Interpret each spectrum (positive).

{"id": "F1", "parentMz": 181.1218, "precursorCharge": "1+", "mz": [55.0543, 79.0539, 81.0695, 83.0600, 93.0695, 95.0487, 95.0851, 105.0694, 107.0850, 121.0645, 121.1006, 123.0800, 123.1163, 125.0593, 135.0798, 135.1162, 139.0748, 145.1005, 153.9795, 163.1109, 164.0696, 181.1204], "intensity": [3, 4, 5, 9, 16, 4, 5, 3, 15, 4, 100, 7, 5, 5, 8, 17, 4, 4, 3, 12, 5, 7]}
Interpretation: Ion formula C11H17O2+; adduct and structure open. Retention 5.8 min.
Annotated peaks: 81.0695 C6H9+; 93.0695 C7H9+ loss of C4H8O2; 95.0851 C7H11+ loss of C4H6O2; 107.0850 C8H11+ loss of C3H6O2; 121.0645 C8H9O+ loss of C3H8O; 121.1006 C9H13+ loss of C2H4O2; 123.0800 C8H11O+ loss of C3H6O; 123.1163 C9H15+ loss of C2H2O2; 125.0593 C7H9O2+ loss of C4H8; 135.0798 C9H11O+ loss of C2H6O; 135.1162 C10H15+ loss of CH2O2; 139.0748 C8H11O2+ loss of C3H6; 163.1109 C11H15O+ loss of H2O; 181.1204 C11H17O2+ precursor

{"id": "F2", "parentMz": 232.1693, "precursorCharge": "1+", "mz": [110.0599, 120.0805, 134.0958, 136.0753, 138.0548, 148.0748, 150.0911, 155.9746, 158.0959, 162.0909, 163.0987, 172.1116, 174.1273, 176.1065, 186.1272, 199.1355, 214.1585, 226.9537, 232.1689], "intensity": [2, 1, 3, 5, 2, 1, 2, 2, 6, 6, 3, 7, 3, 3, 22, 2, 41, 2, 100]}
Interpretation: C15H22NO+; most likely C15H21NO as [M+H]+. No structure assigned. Retention 5.9 min.
Annotated peaks: 110.0599 C6H8NO+; 134.0958 C9H12N+ loss of C6H10O; 136.0753 C8H10NO+ loss of C7H12; 150.0911 C9H12NO+ loss of C6H10; 158.0959 C11H12N+ loss of C4H10O; 162.0909 C10H12NO+ loss of C5H10; 172.1116 C12H14N+ loss of C3H8O; 174.1273 C12H16N+ loss of C3H6O; 176.1065 C11H14NO+ loss of C4H8; 186.1272 C13H16N+ loss of C2H6O; 214.1585 C15H20N+ loss of H2O; 232.1689 C15H22NO+ precursor

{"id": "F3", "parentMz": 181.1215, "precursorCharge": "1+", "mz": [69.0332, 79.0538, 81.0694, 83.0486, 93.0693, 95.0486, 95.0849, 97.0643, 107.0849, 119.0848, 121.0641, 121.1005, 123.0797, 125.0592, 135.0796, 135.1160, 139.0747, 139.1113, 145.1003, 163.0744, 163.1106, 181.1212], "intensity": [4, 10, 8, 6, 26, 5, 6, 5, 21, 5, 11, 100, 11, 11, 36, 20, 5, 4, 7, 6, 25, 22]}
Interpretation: Ion formula C11H17O2+; adduct and structure open. Retention 6.3 min.
Annotated peaks: 69.0332 C4H5O+; 79.0538 C6H7+; 81.0694 C6H9+; 83.0486 C5H7O+ loss of C6H10O; 93.0693 C7H9+ loss of C4H8O2; 95.0486 C6H7O+ loss of C5H10O; 95.0849 C7H11+ loss of C4H6O2; 97.0643 C6H9O+ loss of C5H8O; 107.0849 C8H11+ loss of C3H6O2; 119.0848 C9H11+ loss of C2H6O2; 121.0641 C8H9O+ loss of C3H8O; 121.1005 C9H13+ loss of C2H4O2; 123.0797 C8H11O+ loss of C3H6O; 125.0592 C7H9O2+ loss of C4H8; 135.0796 C9H11O+ loss of C2H6O; 135.1160 C10H15+ loss of CH2O2; 139.0747 C8H11O2+ loss of C3H6; 139.1113 C9H15O+ loss of C2H2O; 145.1003 C11H13+ loss of 2 H2O; 163.1106 C11H15O+ loss of H2O; 181.1212 C11H17O2+ precursor

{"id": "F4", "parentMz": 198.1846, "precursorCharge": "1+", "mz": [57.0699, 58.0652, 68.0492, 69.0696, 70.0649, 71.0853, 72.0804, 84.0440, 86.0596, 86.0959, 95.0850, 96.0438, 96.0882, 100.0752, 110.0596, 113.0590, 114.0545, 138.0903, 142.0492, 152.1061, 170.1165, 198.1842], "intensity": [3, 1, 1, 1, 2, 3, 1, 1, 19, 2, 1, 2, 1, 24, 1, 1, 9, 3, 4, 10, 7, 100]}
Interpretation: Ion formula C12H24NO+; adduct and structure open. Retention 6.3 min.
Annotated peaks: 57.0699 C4H9+; 58.0652 C3H8N+; 69.0696 C5H9+; 70.0649 C4H8N+; 71.0853 C5H11+; 72.0804 C4H10N+; 84.0440 C4H6NO+; 86.0596 C4H8NO+; 86.0959 C5H12N+; 95.0850 C7H11+; 100.0752 C5H10NO+ loss of C7H14; 198.1842 C12H24NO+ precursor

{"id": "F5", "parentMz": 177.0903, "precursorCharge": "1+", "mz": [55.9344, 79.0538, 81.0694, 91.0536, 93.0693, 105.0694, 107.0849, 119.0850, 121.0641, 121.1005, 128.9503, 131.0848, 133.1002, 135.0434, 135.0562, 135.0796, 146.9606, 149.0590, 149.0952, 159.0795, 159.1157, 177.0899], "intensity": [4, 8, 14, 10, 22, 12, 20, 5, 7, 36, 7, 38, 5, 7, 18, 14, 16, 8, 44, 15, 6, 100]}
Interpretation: Ion formula C11H13O2+; adduct and structure open. Retention 6.2 min.
Annotated peaks: 79.0538 C6H7+ loss of C5H6O2; 81.0694 C6H9+ loss of C5H4O2; 91.0536 C7H7+ loss of C4H6O2; 93.0693 C7H9+ loss of C4H4O2; 105.0694 C8H9+ loss of C3H4O2; 107.0849 C8H11+ loss of C3H2O2; 119.0850 C9H11+ loss of C2H2O2; 121.0641 C8H9O+ loss of C3H4O; 121.1005 C9H13+ loss of C2O2; 131.0848 C10H11+ loss of CH2O2; 133.1002 C10H13+ loss of CO2; 135.0434 C8H7O2+ loss of C3H6; 135.0796 C9H11O+ loss of C2H2O; 149.0590 C9H9O2+ loss of C2H4; 149.0952 C10H13O+ loss of CO; 159.0795 C11H11O+ loss of H2O; 177.0899 C11H13O2+ precursor

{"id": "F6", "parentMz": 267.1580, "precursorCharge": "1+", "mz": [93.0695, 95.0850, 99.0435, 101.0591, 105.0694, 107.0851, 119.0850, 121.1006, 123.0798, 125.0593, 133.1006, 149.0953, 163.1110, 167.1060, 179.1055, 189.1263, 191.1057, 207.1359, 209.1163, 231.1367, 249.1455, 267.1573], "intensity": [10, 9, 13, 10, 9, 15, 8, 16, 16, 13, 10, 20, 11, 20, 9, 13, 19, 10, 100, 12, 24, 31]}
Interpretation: Ion formula C15H23O4+; adduct and structure open. Retention 5.8 min.
Annotated peaks: 93.0695 C7H9+; 95.0850 C7H11+; 99.0435 C5H7O2+; 101.0591 C5H9O2+; 105.0694 C8H9+; 107.0851 C8H11+; 119.0850 C9H11+; 121.1006 C9H13+; 123.0798 C8H11O+; 125.0593 C7H9O2+; 133.1006 C10H13+; 149.0953 C10H13O+; 163.1110 C11H15O+; 167.1060 C10H15O2+; 179.1055 C11H15O2+ loss of C4H8O2; 189.1263 C13H17O+ loss of C2H6O3; 191.1057 C12H15O2+ loss of C3H8O2; 209.1163 C12H17O3+ loss of C3H6O; 231.1367 C15H19O2+ loss of 2 H2O; 267.1573 C15H23O4+ precursor

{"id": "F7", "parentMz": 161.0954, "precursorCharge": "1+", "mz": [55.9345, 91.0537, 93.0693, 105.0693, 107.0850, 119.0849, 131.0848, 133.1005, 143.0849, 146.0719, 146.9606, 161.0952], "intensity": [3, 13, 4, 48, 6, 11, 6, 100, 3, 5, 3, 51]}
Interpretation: Ion formula C11H13O+; adduct and structure open. Retention 5.8 min.
Annotated peaks: 91.0537 C7H7+ loss of C4H6O; 105.0693 C8H9+ loss of C3H4O; 107.0850 C8H11+ loss of C3H2O; 119.0849 C9H11+ loss of C2H2O; 131.0848 C10H11+ loss of CH2O; 133.1005 C10H13+ loss of CO; 161.0952 C11H13O+ precursor

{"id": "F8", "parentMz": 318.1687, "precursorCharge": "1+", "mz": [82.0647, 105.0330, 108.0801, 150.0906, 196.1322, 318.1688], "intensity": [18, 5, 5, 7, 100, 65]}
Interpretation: C18H23NO4, seen as [M+H]+. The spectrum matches cocaethylene, CCOC(=O)C1C(OC(=O)c2ccccc2)CC2CCC1N2C (MSI level 2). Compound class: Benzene and substituted derivatives. Retention 6.3 min.
Annotated peaks: 82.0647 C5H8N+; 105.0330 C7H5O+ benzoyl; 108.0801 C7H10N+; 150.0906 C9H12NO+; 196.1322 C11H18NO2+; 318.1688 C18H24NO4+ precursor

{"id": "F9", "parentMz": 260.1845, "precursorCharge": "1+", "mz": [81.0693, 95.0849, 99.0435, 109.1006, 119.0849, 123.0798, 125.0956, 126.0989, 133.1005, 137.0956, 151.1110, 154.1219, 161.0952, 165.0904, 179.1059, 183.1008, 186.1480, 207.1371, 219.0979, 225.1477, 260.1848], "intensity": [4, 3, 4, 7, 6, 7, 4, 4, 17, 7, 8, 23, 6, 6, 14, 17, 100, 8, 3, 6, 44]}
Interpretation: Ion formula C13H26NO4+; adduct and structure open. Retention 5.8 min.
Annotated peaks: 109.1006 C8H13+; 119.0849 C9H11+; 123.0798 C8H11O+; 133.1005 C10H13+; 137.0956 C9H13O+; 151.1110 C10H15O+; 154.1219 C9H16NO+; 161.0952 C11H13O+ loss of C2H13NO3; 165.0904 C10H13O2+ loss of C3H13NO2; 179.1059 C11H15O2+ loss of C2H11NO2; 183.1008 C10H15O3+ loss of C3H11NO; 186.1480 C10H20NO2+ loss of C3H6O2; 207.1371 C13H19O2+ loss of 2 H2O + NH3; 225.1477 C13H21O3+ loss of H2O + NH3; 260.1848 C13H26NO4+ precursor

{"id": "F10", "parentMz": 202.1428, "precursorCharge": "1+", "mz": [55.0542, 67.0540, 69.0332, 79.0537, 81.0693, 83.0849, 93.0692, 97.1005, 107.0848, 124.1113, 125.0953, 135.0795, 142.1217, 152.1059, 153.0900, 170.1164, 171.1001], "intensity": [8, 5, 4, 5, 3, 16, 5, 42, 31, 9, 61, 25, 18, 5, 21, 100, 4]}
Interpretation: C10H20NO3+; most likely C10H19NO3 as [M+H]+. No structure assigned. Likely class: Fatty Acyls. Retention 6.3 min.
Annotated peaks: 55.0542 C4H7+; 67.0540 C5H7+; 79.0537 C6H7+; 83.0849 C6H11+; 93.0692 C7H9+; 97.1005 C7H13+; 107.0848 C8H11+ loss of C2H9NO3; 124.1113 C8H14N+ loss of C2H6O3; 125.0953 C8H13O+ loss of C2H7NO2; 135.0795 C9H11O+ loss of CH9NO2; 142.1217 C8H16NO+ loss of C2H4O2; 152.1059 C9H14NO+ loss of CH6O2; 153.0900 C9H13O2+ loss of CH7NO; 170.1164 C9H16NO2+ loss of CH4O
Structure candidates for C10H19NO3 [M+H]+, most likely first: methyl 9-amino-9-oxononanoate, COC(=O)CCCCCCCC(N)=O: 42%; 10-amino-10-oxodecanoic acid, NC(=O)CCCCCCCCC(=O)O: 3%; 8-amino-3,6-dimethyl-8-oxooctanoic acid, CC(CCC(C)CC(=O)O)CC(N)=O: 3%; other: 52%

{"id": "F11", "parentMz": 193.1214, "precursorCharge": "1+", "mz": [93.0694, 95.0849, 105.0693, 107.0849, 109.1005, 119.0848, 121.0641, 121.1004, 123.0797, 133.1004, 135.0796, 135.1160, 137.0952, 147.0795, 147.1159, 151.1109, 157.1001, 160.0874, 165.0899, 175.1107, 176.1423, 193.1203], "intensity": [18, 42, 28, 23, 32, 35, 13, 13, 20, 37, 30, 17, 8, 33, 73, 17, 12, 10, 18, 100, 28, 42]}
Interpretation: Ion formula C12H17O2+; adduct and structure open. Retention 6.1 min.
Annotated peaks: 93.0694 C7H9+; 95.0849 C7H11+ loss of C5H6O2; 105.0693 C8H9+ loss of C4H8O2; 107.0849 C8H11+ loss of C4H6O2; 109.1005 C8H13+ loss of C4H4O2; 119.0848 C9H11+ loss of C3H6O2; 121.0641 C8H9O+ loss of C4H8O; 121.1004 C9H13+ loss of C3H4O2; 123.0797 C8H11O+ loss of C4H6O; 133.1004 C10H13+ loss of C2H4O2; 135.0796 C9H11O+ loss of C3H6O; 135.1160 C10H15+ loss of C2H2O2; 137.0952 C9H13O+ loss of C3H4O; 147.0795 C10H11O+ loss of C2H6O; 147.1159 C11H15+ loss of CH2O2; 151.1109 C10H15O+ loss of C2H2O; 157.1001 C12H13+ loss of 2 H2O; 160.0874 C11H12O+•; 165.0899 C10H13O2+ loss of C2H4; 175.1107 C12H15O+ loss of H2O; 193.1203 C12H17O2+ precursor

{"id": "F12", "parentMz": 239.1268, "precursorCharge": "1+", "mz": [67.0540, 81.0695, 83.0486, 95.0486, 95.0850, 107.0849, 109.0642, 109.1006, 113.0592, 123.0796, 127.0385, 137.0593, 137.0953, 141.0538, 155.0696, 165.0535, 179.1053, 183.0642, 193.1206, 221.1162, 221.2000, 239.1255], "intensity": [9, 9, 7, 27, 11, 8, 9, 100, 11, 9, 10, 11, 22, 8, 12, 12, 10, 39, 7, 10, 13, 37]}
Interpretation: Ion formula C13H19O4+; adduct and structure open. Retention 5.7 min.
Annotated peaks: 67.0540 C5H7+; 81.0695 C6H9+; 83.0486 C5H7O+; 95.0486 C6H7O+; 95.0850 C7H11+; 107.0849 C8H11+; 109.0642 C7H9O+; 109.1006 C8H13+; 113.0592 C6H9O2+; 123.0796 C8H11O+; 127.0385 C6H7O3+; 137.0593 C8H9O2+; 137.0953 C9H13O+; 141.0538 C7H9O3+ loss of C6H10O; 155.0696 C8H11O3+ loss of C5H8O; 165.0535 C9H9O3+ loss of C4H10O; 179.1053 C11H15O2+ loss of C2H4O2; 183.0642 C9H11O4+ loss of C4H8; 221.1162 C13H17O3+ loss of H2O; 239.1255 C13H19O4+ precursor

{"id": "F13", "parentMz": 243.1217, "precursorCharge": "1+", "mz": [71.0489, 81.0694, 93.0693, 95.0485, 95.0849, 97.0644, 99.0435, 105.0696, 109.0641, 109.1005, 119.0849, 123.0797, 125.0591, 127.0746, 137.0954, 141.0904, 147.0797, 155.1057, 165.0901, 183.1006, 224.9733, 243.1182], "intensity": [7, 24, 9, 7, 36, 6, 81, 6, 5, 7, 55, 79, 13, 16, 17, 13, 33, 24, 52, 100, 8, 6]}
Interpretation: Ion formula C12H19O5+; adduct and structure open. Another ion of the same compound would help confirm this. Retention 5.7 min.
Annotated peaks: 71.0489 C4H7O+; 81.0694 C6H9+; 93.0693 C7H9+; 95.0485 C6H7O+; 95.0849 C7H11+; 97.0644 C6H9O+; 99.0435 C5H7O2+; 105.0696 C8H9+; 109.0641 C7H9O+; 109.1005 C8H13+; 119.0849 C9H11+; 123.0797 C8H11O+; 125.0591 C7H9O2+; 127.0746 C7H11O2+; 137.0954 C9H13O+; 141.0904 C8H13O2+; 147.0797 C10H11O+ loss of C2H8O4; 155.1057 C9H15O2+ loss of C3H4O3; 165.0901 C10H13O2+ loss of C2H6O3; 183.1006 C10H15O3+ loss of C2H4O2

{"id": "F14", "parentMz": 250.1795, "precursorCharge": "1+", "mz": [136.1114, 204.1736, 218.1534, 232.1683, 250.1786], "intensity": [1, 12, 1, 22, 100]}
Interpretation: C15H24NO2+; most likely C15H23NO2 as [M+H]+. No structure assigned. Retention 6.0 min.
Annotated peaks: 204.1736 C14H22N+ loss of CH2O2; 218.1534 C14H20NO+ loss of CH4O; 232.1683 C15H22NO+ loss of H2O; 250.1786 C15H24NO2+ precursor

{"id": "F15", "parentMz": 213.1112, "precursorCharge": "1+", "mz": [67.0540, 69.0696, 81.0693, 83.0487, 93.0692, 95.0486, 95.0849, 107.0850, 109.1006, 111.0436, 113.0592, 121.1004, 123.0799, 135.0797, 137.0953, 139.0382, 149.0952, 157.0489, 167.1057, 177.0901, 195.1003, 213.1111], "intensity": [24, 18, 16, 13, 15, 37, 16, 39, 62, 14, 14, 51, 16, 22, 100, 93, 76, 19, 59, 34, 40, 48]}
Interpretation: Ion formula C11H17O4+; adduct and structure open. Retention 6.2 min.
Annotated peaks: 67.0540 C5H7+; 69.0696 C5H9+; 81.0693 C6H9+; 83.0487 C5H7O+; 93.0692 C7H9+; 95.0486 C6H7O+; 95.0849 C7H11+; 107.0850 C8H11+; 109.1006 C8H13+; 111.0436 C6H7O2+; 113.0592 C6H9O2+; 121.1004 C9H13+ loss of C2H4O4; 123.0799 C8H11O+ loss of C3H6O3; 135.0797 C9H11O+ loss of C2H6O3; 137.0953 C9H13O+ loss of C2H4O3; 139.0382 C7H7O3+ loss of C4H10O; 149.0952 C10H13O+ loss of CH2O2 + H2O; 157.0489 C7H9O4+ loss of C4H8; 167.1057 C10H15O2+ loss of CH2O2; 177.0901 C11H13O2+ loss of 2 H2O; 195.1003 C11H15O3+ loss of H2O; 213.1111 C11H17O4+ precursor

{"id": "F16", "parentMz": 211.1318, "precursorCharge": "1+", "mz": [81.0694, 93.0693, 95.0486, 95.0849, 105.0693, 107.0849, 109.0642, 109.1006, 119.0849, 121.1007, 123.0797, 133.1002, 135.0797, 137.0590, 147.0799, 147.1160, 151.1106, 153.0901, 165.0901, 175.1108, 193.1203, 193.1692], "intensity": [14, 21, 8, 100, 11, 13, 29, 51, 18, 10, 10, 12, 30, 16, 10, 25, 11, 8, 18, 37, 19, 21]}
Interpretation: C12H19O3+; most likely C12H18O3 as [M+H]+. No structure assigned. Retention 6.1 min.
Annotated peaks: 81.0694 C6H9+; 93.0693 C7H9+; 95.0486 C6H7O+; 95.0849 C7H11+; 105.0693 C8H9+; 107.0849 C8H11+; 109.0642 C7H9O+; 109.1006 C8H13+; 119.0849 C9H11+ loss of C3H8O3; 121.1007 C9H13+ loss of C3H6O3; 123.0797 C8H11O+ loss of C4H8O2; 133.1002 C10H13+ loss of C2H6O3; 135.0797 C9H11O+ loss of C3H8O2; 137.0590 C8H9O2+ loss of C4H10O; 147.0799 C10H11O+ loss of C2H8O2; 147.1160 C11H15+ loss of CH2O2 + H2O; 151.1106 C10H15O+ loss of C2H4O2; 153.0901 C9H13O2+ loss of C3H6O; 165.0901 C10H13O2+ loss of C2H6O; 175.1108 C12H15O+ loss of 2 H2O

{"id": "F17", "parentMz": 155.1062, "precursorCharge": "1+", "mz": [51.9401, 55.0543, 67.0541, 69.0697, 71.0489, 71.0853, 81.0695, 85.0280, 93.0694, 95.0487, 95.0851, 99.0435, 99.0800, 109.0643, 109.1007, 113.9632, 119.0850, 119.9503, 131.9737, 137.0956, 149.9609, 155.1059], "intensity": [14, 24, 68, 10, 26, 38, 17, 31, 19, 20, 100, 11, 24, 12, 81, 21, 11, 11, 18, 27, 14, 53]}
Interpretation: Ion formula C9H15O2+; adduct and structure open. Retention 5.9 min.
Annotated peaks: 55.0543 C4H7+; 67.0541 C5H7+ loss of C4H8O2; 69.0697 C5H9+ loss of C4H6O2; 71.0489 C4H7O+ loss of C5H8O; 71.0853 C5H11+ loss of C4H4O2; 81.0695 C6H9+ loss of C3H6O2; 85.0280 C4H5O2+ loss of C5H10; 93.0694 C7H9+ loss of C2H6O2; 95.0487 C6H7O+ loss of C3H8O; 95.0851 C7H11+ loss of C2H4O2; 99.0435 C5H7O2+ loss of C4H8; 99.0800 C6H11O+ loss of C3H4O; 109.0643 C7H9O+ loss of C2H6O; 109.1007 C8H13+ loss of CH2O2; 119.0850 C9H11+ loss of 2 H2O; 137.0956 C9H13O+ loss of H2O; 155.1059 C9H15O2+ precursor
Structure candidates, most likely first: 5-pentyl-3H-furan-2-one, CCCCCC1=CCC(=O)O1 as [M+H]+: 10%; 4-oxononanoic acid, CCCCCC(=O)CCC(=O)O as [M+H-H2O]+: 6%; other: 84%

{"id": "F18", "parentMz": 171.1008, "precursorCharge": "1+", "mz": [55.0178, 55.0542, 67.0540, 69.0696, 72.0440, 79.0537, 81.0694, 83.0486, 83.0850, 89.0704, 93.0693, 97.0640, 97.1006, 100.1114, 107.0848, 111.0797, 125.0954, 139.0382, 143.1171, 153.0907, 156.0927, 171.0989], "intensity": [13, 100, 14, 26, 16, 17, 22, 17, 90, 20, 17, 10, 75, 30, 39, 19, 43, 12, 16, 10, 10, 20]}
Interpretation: Ion formula C9H15O3+; adduct and structure open. Retention 6.1 min.
Annotated peaks: 55.0178 C3H3O+; 55.0542 C4H7+; 67.0540 C5H7+; 69.0696 C5H9+; 79.0537 C6H7+ loss of C3H8O3; 81.0694 C6H9+ loss of C3H6O3; 83.0486 C5H7O+ loss of C4H8O2; 83.0850 C6H11+ loss of C3H4O3; 93.0693 C7H9+ loss of C2H6O3; 97.0640 C6H9O+ loss of C3H6O2; 97.1006 C7H13+ loss of C2H2O3; 107.0848 C8H11+ loss of CH2O2 + H2O; 111.0797 C7H11O+ loss of C2H4O2; 125.0954 C8H13O+ loss of CH2O2; 153.0907 C9H13O2+ loss of H2O

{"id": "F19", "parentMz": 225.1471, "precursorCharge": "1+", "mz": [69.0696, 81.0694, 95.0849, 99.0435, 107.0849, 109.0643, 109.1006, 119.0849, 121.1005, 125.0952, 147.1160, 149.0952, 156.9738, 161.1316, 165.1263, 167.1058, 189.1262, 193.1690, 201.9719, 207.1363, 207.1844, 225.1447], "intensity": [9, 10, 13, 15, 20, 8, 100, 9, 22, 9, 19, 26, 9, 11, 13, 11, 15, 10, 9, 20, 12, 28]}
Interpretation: C13H21O3+; most likely C13H20O3 as [M+H]+. No structure assigned. Retention 6.1 min.
Annotated peaks: 69.0696 C5H9+; 81.0694 C6H9+; 95.0849 C7H11+; 99.0435 C5H7O2+; 107.0849 C8H11+; 109.0643 C7H9O+; 109.1006 C8H13+; 119.0849 C9H11+; 121.1005 C9H13+; 125.0952 C8H13O+; 147.1160 C11H15+ loss of C2H6O3; 149.0952 C10H13O+ loss of C3H8O2; 161.1316 C12H17+ loss of CH2O2 + H2O; 165.1263 C11H17O+ loss of C2H4O2; 167.1058 C10H15O2+ loss of C3H6O; 189.1262 C13H17O+ loss of 2 H2O

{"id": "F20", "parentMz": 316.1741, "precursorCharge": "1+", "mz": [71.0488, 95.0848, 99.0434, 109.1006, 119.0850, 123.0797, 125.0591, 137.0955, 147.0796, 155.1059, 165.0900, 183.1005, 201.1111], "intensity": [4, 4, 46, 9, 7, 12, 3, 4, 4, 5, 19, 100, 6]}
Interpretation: C15H26NO6+; most likely C15H22O6 as [M+NH4]+. No structure assigned. Retention 6.0 min.
Annotated peaks: 99.0434 C5H7O2+; 109.1006 C8H13+; 119.0850 C9H11+; 123.0797 C8H11O+; 147.0796 C10H11O+; 155.1059 C9H15O2+; 165.0900 C10H13O2+; 183.1005 C10H15O3+; 201.1111 C10H17O4+

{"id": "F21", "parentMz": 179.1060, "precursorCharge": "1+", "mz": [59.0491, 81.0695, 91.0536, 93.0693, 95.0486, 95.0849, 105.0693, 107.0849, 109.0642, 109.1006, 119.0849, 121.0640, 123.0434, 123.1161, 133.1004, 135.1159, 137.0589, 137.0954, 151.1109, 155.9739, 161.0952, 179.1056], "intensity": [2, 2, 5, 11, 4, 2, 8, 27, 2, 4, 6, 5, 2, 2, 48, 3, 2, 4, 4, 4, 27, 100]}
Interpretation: Ion formula C11H15O2+; adduct and structure open. Retention 5.8 min.
Annotated peaks: 81.0695 C6H9+ loss of C5H6O2; 91.0536 C7H7+ loss of C4H8O2; 93.0693 C7H9+ loss of C4H6O2; 95.0486 C6H7O+ loss of C5H8O; 95.0849 C7H11+ loss of C4H4O2; 105.0693 C8H9+ loss of C3H6O2; 107.0849 C8H11+ loss of C3H4O2; 109.0642 C7H9O+ loss of C4H6O; 109.1006 C8H13+ loss of C3H2O2; 119.0849 C9H11+ loss of C2H4O2; 121.0640 C8H9O+ loss of C3H6O; 123.1161 C9H15+ loss of C2O2; 133.1004 C10H13+ loss of CH2O2; 135.1159 C10H15+ loss of CO2; 137.0589 C8H9O2+ loss of C3H6; 137.0954 C9H13O+ loss of C2H2O; 151.1109 C10H15O+ loss of CO; 161.0952 C11H13O+ loss of H2O; 179.1056 C11H15O2+ precursor

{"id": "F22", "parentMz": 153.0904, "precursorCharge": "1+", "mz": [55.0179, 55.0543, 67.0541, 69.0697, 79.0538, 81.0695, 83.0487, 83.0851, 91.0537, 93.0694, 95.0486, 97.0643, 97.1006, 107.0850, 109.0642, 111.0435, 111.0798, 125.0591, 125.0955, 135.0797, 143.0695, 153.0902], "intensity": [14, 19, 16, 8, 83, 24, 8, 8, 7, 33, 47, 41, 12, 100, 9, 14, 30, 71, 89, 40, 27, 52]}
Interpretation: Ion formula C9H13O2+; adduct and structure open. May be an in-source fragment. Retention 6.3 min.
Annotated peaks: 55.0179 C3H3O+ loss of C6H10O; 55.0543 C4H7+ loss of C5H6O2; 67.0541 C5H7+ loss of C4H6O2; 69.0697 C5H9+ loss of C4H4O2; 79.0538 C6H7+ loss of C3H6O2; 81.0695 C6H9+ loss of C3H4O2; 83.0487 C5H7O+ loss of C4H6O; 83.0851 C6H11+ loss of C3H2O2; 91.0537 C7H7+ loss of C2H6O2; 93.0694 C7H9+ loss of C2H4O2; 95.0486 C6H7O+ loss of C3H6O; 97.0643 C6H9O+ loss of C3H4O; 97.1006 C7H13+ loss of C2O2; 107.0850 C8H11+ loss of CH2O2; 109.0642 C7H9O+ loss of C2H4O; 111.0435 C6H7O2+ loss of C3H6; 111.0798 C7H11O+ loss of C2H2O; 125.0591 C7H9O2+ loss of C2H4; 125.0955 C8H13O+ loss of CO; 135.0797 C9H11O+ loss of H2O; 153.0902 C9H13O2+ precursor

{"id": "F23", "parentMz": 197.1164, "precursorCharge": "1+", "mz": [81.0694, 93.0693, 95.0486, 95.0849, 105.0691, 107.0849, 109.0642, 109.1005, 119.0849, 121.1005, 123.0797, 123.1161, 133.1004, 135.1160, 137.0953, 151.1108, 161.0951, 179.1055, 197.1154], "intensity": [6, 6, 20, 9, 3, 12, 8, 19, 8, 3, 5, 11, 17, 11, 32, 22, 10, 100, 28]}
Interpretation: C11H17O3+; most likely C11H16O3 as [M+H]+. No structure assigned. Retention 6.0 min.
Annotated peaks: 81.0694 C6H9+; 93.0693 C7H9+; 95.0486 C6H7O+; 95.0849 C7H11+; 107.0849 C8H11+ loss of C3H6O3; 109.0642 C7H9O+ loss of C4H8O2; 109.1005 C8H13+ loss of C3H4O3; 119.0849 C9H11+ loss of C2H6O3; 123.0797 C8H11O+ loss of C3H6O2; 123.1161 C9H15+ loss of C2H2O3; 133.1004 C10H13+ loss of CH2O2 + H2O; 135.1160 C10H15+ loss of CH2O3; 137.0953 C9H13O+ loss of C2H4O2; 151.1108 C10H15O+ loss of CH2O2; 161.0951 C11H13O+ loss of 2 H2O; 179.1055 C11H15O2+ loss of H2O; 197.1154 C11H17O3+ precursor
Structure candidates for C11H16O3 [M+H]+, most likely first: Loliolide, CC1(C)CC(O)CC2(C)OC(=O)C=C12: 14%; other: 86%

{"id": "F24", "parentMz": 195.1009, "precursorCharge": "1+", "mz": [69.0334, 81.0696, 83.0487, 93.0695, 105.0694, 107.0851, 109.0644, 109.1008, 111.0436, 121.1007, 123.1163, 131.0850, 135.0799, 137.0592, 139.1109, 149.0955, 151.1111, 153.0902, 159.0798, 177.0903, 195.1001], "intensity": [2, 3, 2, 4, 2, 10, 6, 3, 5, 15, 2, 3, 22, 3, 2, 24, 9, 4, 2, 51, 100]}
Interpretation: Ion formula C11H15O3+; adduct and structure open. Retention 6.2 min.
Annotated peaks: 81.0696 C6H9+; 93.0695 C7H9+; 107.0851 C8H11+ loss of C3H4O3; 109.0644 C7H9O+ loss of C4H6O2; 109.1008 C8H13+ loss of C3H2O3; 111.0436 C6H7O2+ loss of C5H8O; 121.1007 C9H13+ loss of C2H2O3; 123.1163 C9H15+ loss of C2O3; 131.0850 C10H11+ loss of CH2O2 + H2O; 135.0799 C9H11O+ loss of C2H4O2; 137.0592 C8H9O2+ loss of C3H6O; 139.1109 C9H15O+ loss of C2O2; 149.0955 C10H13O+ loss of CH2O2; 151.1111 C10H15O+ loss of CO2; 153.0902 C9H13O2+ loss of C2H2O; 177.0903 C11H13O2+ loss of H2O; 195.1001 C11H15O3+ precursor

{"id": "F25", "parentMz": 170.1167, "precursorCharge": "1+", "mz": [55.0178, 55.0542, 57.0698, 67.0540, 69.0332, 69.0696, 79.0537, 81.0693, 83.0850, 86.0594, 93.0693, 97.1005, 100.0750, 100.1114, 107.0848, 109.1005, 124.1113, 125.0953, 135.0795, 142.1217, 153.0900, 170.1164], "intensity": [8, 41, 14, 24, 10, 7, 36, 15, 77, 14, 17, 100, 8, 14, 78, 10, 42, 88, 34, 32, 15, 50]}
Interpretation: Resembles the [M+H-H2O]+ spectrum of Azelaic acid (O=C(O)CCCCCCCC(=O)O, m/z 171.1016); the precursor differs by +HN -O. That gives C9H16NO2+. The scaffold is a hypothesis. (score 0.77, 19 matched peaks). Retention 6.3 min.
Annotated peaks: 55.0178 C3H3O+; 55.0542 C4H7+; 67.0540 C5H7+; 69.0332 C4H5O+; 69.0696 C5H9+; 79.0537 C6H7+ loss of C3H9NO2; 81.0693 C6H9+ loss of C3H7NO2; 83.0850 C6H11+ loss of C3H5NO2; 86.0594 C4H8NO+ loss of C5H8O; 93.0693 C7H9+ loss of C2H7NO2; 97.1005 C7H13+ loss of C2H3NO2; 100.1114 C6H14N+ loss of C3H2O2; 107.0848 C8H11+ loss of CH5NO2; 124.1113 C8H14N+ loss of CH2O2; 125.0953 C8H13O+ loss of CH3NO; 135.0795 C9H11O+ loss of H2O + NH3; 170.1164 C9H16NO2+ precursor

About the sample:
Source given for the study: environmental samples
Sample metadata: method: laboratory 16; extract: PPL solid-phase extraction; material: algae extract
Dataset: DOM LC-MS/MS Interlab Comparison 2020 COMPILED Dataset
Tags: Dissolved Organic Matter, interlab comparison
